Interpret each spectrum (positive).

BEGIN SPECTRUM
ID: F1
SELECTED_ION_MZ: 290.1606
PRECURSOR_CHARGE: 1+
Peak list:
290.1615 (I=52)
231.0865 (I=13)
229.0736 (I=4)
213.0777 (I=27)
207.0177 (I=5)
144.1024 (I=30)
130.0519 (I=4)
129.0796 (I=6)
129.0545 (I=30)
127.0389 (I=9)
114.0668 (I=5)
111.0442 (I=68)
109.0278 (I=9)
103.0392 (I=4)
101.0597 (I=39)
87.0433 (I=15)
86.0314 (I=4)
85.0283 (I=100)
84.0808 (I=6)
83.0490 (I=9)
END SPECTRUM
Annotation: Fragments: 111.0442 C6H7O2+, 101.0597 C5H9O2+, 85.0283 C4H5O2+. CAR 6:1;O2, C13H23NO6, [M+H]+; acylcarnitine by its class-specific fragments. Observed at 0.5 min.

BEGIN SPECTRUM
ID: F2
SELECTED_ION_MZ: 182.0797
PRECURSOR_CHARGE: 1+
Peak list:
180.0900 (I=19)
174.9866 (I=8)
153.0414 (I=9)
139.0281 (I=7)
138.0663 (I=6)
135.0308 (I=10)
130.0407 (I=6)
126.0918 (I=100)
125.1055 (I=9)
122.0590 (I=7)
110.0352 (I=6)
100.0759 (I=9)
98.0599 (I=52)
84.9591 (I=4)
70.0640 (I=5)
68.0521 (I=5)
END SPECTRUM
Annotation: Ion C7H13NNaO3+, likely [M+Na]+ of C7H13NO3; structure open. This ion alone may not settle the call. Observed at 0.6 min.

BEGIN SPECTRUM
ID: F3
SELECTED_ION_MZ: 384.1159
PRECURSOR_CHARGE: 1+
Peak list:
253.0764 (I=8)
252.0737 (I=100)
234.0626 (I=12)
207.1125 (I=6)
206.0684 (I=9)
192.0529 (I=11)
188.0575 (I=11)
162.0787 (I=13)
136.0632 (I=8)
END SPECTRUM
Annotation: Peaks explained: 192.0529 C7H6N5O2+, 188.0575 C8H6N5O+, 162.0787 C7H8N5+. Putatively S-N6-succinyladenosine (C14H17N5O8, [M+H]+): OC1C(O)C(CO)OC1n1cnc2c(NC(CC(=O)O)C(=O)O)ncnc21. Observed at 0.7 min.

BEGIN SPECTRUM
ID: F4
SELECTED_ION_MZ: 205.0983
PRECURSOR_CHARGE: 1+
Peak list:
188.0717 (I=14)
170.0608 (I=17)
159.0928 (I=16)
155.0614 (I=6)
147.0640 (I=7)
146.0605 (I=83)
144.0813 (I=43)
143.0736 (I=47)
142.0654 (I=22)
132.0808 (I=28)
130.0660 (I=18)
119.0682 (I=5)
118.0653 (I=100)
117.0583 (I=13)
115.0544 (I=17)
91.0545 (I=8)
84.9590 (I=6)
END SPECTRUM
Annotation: Tryptophan, C11H12N2O2, [M+H]+, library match (level 2). SMILES NC(Cc1c[nH]c2ccccc12)C(=O)O. Observed at 0.9 min.

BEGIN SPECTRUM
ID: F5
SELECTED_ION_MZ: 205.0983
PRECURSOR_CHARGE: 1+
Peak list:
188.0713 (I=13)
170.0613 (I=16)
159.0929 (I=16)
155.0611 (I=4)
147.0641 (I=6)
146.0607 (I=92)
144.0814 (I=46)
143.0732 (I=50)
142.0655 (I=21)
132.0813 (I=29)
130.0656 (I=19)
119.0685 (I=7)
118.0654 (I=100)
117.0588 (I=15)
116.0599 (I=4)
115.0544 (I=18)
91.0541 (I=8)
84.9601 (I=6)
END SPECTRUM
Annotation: Main product ions: 146.0607 C9H8NO+, 144.0814 C10H10N+, 132.0813 C9H10N+, 118.0654 C8H8N+. Tryptophan, C11H12N2O2, [M+H]+, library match (level 2). SMILES NC(Cc1c[nH]c2ccccc12)C(=O)O. Compound class: Organoheterocyclic compounds / Indoles and derivatives. Observed at 0.9 min.

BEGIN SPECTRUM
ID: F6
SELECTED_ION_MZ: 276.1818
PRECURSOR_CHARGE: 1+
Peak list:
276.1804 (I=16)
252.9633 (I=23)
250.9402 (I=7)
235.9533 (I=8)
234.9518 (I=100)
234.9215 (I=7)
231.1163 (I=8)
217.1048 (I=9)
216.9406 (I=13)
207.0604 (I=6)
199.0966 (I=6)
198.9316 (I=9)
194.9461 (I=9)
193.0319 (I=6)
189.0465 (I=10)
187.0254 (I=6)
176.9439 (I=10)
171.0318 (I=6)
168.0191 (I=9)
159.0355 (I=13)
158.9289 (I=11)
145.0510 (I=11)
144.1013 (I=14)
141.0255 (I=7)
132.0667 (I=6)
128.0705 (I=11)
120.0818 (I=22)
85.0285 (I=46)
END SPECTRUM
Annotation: Fragment formulas: 120.0818 C8H10N+, 85.0285 C4H5O2+. CAR 6:0;O, C13H25NO5, [M+H]+; acylcarnitine by its class-specific fragments. Observed at 0.9 min.

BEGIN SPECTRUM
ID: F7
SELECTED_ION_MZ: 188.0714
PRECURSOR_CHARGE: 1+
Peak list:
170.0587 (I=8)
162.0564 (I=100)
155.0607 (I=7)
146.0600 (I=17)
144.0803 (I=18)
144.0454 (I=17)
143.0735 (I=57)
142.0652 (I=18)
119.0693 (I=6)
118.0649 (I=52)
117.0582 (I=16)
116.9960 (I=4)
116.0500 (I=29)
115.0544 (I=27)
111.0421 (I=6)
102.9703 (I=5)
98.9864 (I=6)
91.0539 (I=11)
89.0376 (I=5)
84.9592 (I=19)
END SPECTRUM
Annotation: Peaks explained: 162.0564 C9H8NO2+, 144.0803 C10H10N+, 142.0652 C10H8N+, 118.0649 C8H8N+, 116.0500 C8H6N+, 115.0544 C9H7+. Composition C11H10NO2+; not identified further. Observed at 1.0 min.

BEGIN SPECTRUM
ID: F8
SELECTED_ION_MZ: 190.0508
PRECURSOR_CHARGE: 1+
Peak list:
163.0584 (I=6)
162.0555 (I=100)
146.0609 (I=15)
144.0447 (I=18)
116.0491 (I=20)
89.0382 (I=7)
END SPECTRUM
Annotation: Losses: CO (carbon monoxide) to 162.0555, CH2O2 (formic acid (or H2O + CO)) to 144.0447. Neutral formula C10H7NO3 ([M+H]+); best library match Kynurenic acid, SMILES [nH]1c(C(=O)O)cc(=O)c2ccccc12. The spectrum does not separate it from 1-oxo-1,2-dihydroisoquinoline-3-carboxylic acid (O=C(O)c1cc2ccccc2c(=O)[nH]1). Observed at 1.2 min.

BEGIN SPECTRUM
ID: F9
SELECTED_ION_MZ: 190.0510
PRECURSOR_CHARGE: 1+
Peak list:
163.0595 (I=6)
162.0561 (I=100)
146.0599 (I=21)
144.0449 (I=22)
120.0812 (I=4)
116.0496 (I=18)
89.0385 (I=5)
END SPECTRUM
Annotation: Neutral losses: CO (carbon monoxide) to 162.0561, CH2O2 (formic acid (or H2O + CO)) to 144.0449. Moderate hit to Kynurenic acid, O=C(O)c1cc(=O)c2ccccc2[nH]1; C10H7NO3 as [M+H]+. The formula is firmer than the structure. Alternative with the same formula: 1-oxo-1,2-dihydroisoquinoline-3-carboxylic acid (O=C(O)c1cc2ccccc2c(=O)[nH]1). (Organoheterocyclic compounds > Quinolines and derivatives). Observed at 1.3 min.

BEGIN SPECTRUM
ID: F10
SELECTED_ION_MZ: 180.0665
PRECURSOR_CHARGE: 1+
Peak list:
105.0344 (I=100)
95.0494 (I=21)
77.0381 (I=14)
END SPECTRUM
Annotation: Fragment formulas: 105.0344 C7H5O+, 95.0494 C6H7O+, 77.0381 C6H5+. Composition C9H10NO3+; not identified further. Likely class: Benzene and substituted derivatives. Observed at 1.4 min.

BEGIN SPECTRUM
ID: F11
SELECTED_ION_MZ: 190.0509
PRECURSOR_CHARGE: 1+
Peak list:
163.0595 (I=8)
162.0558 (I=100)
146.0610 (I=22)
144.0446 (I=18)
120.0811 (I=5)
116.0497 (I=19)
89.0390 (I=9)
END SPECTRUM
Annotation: Neutral losses: CO (carbon monoxide) to 162.0558. C10H7NO3, [M+H]+: Kynurenic acid or an isomer (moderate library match). O=C(O)c1cc(=O)c2ccccc2[nH]1 The spectrum does not separate it from 1-oxo-1,2-dihydroisoquinoline-3-carboxylic acid (O=C(O)c1cc2ccccc2c(=O)[nH]1). (Organoheterocyclic compounds > Quinolines and derivatives). Observed at 1.4 min.

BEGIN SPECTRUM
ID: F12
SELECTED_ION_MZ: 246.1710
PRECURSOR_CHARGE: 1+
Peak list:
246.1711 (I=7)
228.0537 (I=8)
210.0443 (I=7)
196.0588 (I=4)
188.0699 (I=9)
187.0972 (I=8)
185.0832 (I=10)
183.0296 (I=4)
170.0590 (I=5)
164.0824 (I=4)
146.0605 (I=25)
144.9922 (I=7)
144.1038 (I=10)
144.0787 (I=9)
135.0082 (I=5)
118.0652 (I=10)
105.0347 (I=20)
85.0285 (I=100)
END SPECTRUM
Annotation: Fragment formulas: 105.0347 C7H5O+, 85.0285 C4H5O2+. Composition C12H24NO4+; not identified further. Observed at 1.5 min.

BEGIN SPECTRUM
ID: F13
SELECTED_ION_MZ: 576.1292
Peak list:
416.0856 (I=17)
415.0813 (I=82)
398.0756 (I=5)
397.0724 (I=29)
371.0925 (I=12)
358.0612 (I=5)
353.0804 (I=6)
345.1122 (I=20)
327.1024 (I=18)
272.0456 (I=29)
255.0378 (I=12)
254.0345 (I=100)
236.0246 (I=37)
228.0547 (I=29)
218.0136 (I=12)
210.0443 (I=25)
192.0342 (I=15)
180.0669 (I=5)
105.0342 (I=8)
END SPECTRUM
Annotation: No confident match or formula. Observed at 1.5 min.

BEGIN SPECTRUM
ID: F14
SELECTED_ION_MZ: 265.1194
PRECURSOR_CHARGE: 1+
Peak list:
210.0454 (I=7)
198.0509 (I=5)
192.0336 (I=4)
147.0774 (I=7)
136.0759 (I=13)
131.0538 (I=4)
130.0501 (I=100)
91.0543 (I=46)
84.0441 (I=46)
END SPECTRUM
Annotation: Fragments: 130.0501 C5H8NO3+, 84.0441 C4H6NO+. C13H16N2O4, seen as [M+H]+. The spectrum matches Phenylacetylglutamine, N=C(O)CCC(N=C(O)Cc1ccccc1)C(=O)O (MSI level 2). Belongs to Carboxylic acids and derivatives. Observed at 1.6 min.

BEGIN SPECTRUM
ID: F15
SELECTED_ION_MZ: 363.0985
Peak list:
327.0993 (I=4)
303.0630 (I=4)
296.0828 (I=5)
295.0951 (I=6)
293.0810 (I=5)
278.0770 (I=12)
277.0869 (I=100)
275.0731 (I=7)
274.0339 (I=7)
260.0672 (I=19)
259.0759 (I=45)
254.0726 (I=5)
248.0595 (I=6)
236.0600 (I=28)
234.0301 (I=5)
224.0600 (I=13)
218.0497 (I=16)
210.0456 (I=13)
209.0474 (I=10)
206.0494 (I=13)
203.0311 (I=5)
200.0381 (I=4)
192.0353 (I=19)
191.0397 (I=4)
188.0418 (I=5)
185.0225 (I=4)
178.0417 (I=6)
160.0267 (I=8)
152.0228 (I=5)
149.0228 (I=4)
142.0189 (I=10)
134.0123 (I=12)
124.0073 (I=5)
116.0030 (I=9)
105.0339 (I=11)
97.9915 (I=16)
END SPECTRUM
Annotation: Not annotated. Observed at 1.7 min.

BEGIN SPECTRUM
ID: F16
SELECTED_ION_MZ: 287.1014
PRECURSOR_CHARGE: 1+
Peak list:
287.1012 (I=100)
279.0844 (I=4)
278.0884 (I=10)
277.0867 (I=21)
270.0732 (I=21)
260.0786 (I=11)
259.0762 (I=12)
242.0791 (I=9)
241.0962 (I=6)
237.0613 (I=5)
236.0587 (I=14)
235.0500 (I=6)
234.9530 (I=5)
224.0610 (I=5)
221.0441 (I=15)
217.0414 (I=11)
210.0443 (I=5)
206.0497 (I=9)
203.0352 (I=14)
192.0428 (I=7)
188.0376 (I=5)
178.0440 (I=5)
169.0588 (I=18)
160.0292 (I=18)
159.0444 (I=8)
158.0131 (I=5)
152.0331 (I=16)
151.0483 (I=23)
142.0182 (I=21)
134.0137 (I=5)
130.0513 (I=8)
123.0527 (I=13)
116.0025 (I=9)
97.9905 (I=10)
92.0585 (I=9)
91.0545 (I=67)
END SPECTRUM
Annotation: Main product ions: 270.0732 C13H13NNaO4+, 151.0483 C5H8N2NaO2+, 91.0545 C7H7+. [M+Na]+ of C13H16N2O4: Phenylacetylglutamine, NC(=O)CCC(NC(=O)Cc1ccccc1)C(=O)O. Likely class: Carboxylic acids and derivatives. Observed at 1.8 min.
Chance of each structure for C13H16N2O4 [M+Na]+: 0.91 Phenylacetylglutamine, NC(=O)CCC(NC(=O)Cc1ccccc1)C(=O)O | 0.09 other

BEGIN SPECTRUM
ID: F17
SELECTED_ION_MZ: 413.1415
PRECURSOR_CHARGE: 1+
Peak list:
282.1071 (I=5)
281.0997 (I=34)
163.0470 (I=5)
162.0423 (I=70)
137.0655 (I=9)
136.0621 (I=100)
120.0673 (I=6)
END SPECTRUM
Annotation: Characteristic ions: 136.0621 protonated adenine. N6-Threonylcarbamoyladenosine, C15H20N6O8, [M+H]+, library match (level 2). SMILES CC(O)C(NC(=O)Nc1ncnc2c1ncn2C1OC(CO)C(O)C1O)C(=O)O. Observed at 2.0 min.

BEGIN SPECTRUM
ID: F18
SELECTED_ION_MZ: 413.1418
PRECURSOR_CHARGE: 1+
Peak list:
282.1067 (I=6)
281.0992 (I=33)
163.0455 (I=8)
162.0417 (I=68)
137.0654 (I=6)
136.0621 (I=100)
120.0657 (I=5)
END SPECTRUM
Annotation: Main product ions: 162.0417 C6H4N5O+, 136.0621 C5H6N5+, 120.0657 C4H10NO3+. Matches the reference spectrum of N6-Threonylcarbamoyladenosine. Formula C15H20N6O8, ion [M+H]+, structure CC(O)C(NC(=O)Nc1ncnc2c1ncn2C1OC(CO)C(O)C1O)C(=O)O. Class: Nucleosides, nucleotides, and analogues > Purine nucleosides. Observed at 2.1 min.

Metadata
Source: Homo sapiens
Mass spectrometer: impact
Study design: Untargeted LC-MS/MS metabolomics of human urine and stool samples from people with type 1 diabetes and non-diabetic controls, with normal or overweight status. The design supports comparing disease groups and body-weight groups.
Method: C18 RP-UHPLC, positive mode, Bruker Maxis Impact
Material: Urine
Clinical group: type 1 diabetes
Data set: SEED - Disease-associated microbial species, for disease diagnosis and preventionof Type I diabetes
